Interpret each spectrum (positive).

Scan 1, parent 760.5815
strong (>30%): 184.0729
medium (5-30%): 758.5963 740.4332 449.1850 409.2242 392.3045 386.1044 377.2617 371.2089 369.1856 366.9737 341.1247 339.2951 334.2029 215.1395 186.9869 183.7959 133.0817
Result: [M+H]+ of PC 34:1, C42H82NO8P (rule-based lipid annotation). Retention time: 8.0 min.
Peaks:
  184.0729: C5H15NO4P+
  334.2029: C19H28NO4+

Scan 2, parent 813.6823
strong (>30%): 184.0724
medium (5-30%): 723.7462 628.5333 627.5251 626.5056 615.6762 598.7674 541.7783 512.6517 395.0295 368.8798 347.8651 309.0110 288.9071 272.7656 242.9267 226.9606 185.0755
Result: Lipid: SM 42:2;O2 (C47H93N2O6P, [M+H]+). Retention time: 13.3 min.
Peaks:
  184.0724: C5H15NO4P+
  627.5251: C36H72N2O4P+ loss of C11H22O2

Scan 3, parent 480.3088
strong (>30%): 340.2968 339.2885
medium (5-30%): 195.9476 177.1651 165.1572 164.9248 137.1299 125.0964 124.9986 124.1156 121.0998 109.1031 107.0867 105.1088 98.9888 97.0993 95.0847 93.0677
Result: The ion is C23H47NO7P+. Class: Glycerophospholipids. Confidence 0.99. Retention time: 6.8 min.
Peaks:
  95.0847: C7H11+
  125.0964: C8H13O+
  339.2885: C21H39O3+ loss of C2H8NO4P

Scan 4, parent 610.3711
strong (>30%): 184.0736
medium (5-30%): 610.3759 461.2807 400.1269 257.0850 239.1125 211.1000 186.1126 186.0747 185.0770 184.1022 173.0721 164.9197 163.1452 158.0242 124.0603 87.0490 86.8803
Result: The ion is C29H57NO10P+. Class: Glycerophospholipids. Confidence 0.94. Retention time: 7.0 min.
Peaks:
  124.0603: C3H10NO4+
  184.0736: C5H15NO4P+
  186.1126: C9H16NO3+
  211.1000: C14H13NO+•
  239.1125: C9H19O7+
  461.2807: C27H42O4P+ loss of C2H15NO6
  610.3759: C29H57NO10P+ precursor

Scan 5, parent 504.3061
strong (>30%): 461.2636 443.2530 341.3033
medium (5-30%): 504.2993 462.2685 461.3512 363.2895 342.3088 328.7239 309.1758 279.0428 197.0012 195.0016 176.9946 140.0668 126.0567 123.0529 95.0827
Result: The ion is C23H48NNaO7P+. Class: Glycerophospholipids. Confidence 0.99. Retention time: 7.4 min.
Peaks:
  341.3033: C21H41O3+ loss of C2H7NNaO4P
  443.2530: C21H41NaO6P+ loss of C2H7NO
  461.2636: C21H43NaO7P+ loss of C2H5N

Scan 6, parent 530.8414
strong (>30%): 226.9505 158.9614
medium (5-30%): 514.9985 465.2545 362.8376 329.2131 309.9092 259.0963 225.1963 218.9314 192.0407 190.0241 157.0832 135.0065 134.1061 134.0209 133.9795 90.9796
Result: Not annotated. Retention time: 12.3 min.

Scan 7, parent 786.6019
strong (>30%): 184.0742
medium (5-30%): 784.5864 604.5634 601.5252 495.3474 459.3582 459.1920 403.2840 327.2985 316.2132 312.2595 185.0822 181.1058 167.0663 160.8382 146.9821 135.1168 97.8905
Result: The ion is C44H85NO8P+. Class: Glycerophospholipids. Confidence 0.93. Retention time: 8.3 min.
Peaks:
  135.1168: C10H15+
  184.0742: C5H15NO4P+
  316.2132: C16H30NO5+
  403.2840: C25H39O4+
  459.3582: C26H52O4P+
  604.5634: C39H74NO3+ loss of C5H11O5P

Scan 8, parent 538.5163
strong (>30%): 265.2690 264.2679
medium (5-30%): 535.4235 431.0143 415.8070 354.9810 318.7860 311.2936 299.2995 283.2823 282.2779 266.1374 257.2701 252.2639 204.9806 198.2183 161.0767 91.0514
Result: [M+H]+ of Cer 18:1;O2/16:0, C34H67NO3 (rule-based lipid annotation). Retention time: 12.7 min.
Peaks:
  264.2679: C18H34N+
  282.2779: C18H36NO+
  311.2936: C20H39O2+

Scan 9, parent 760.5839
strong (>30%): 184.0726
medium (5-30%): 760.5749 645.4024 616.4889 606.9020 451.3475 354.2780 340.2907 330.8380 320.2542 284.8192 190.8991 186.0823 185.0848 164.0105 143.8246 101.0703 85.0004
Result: PC 34:1, C42H82NO8P, [M+H]+; phosphatidylcholine by its class-specific fragments. Retention time: 10.1 min.
Peaks:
  164.0105: C4H7NO4P+
  184.0726: C5H15NO4P+

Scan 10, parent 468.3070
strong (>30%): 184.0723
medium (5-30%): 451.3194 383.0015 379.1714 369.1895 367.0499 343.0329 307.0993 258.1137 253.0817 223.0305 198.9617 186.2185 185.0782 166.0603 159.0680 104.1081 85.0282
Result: [M+H]+ of LPC 14:0, C22H46NO7P (rule-based lipid annotation). Retention time: 6.2 min.
Peaks:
  85.0282: C4H5O2+
  159.0680: C10H9NO+•
  184.0723: C5H15NO4P+

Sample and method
Sample origin: Mus musculus
Mass spectrometer: maXis
Genotype: germ free
Extract: ethanol-water (9:1)
Sex: female
Method: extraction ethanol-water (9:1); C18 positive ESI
Health: healthy
Data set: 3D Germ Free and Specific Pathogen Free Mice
Tags: mouse
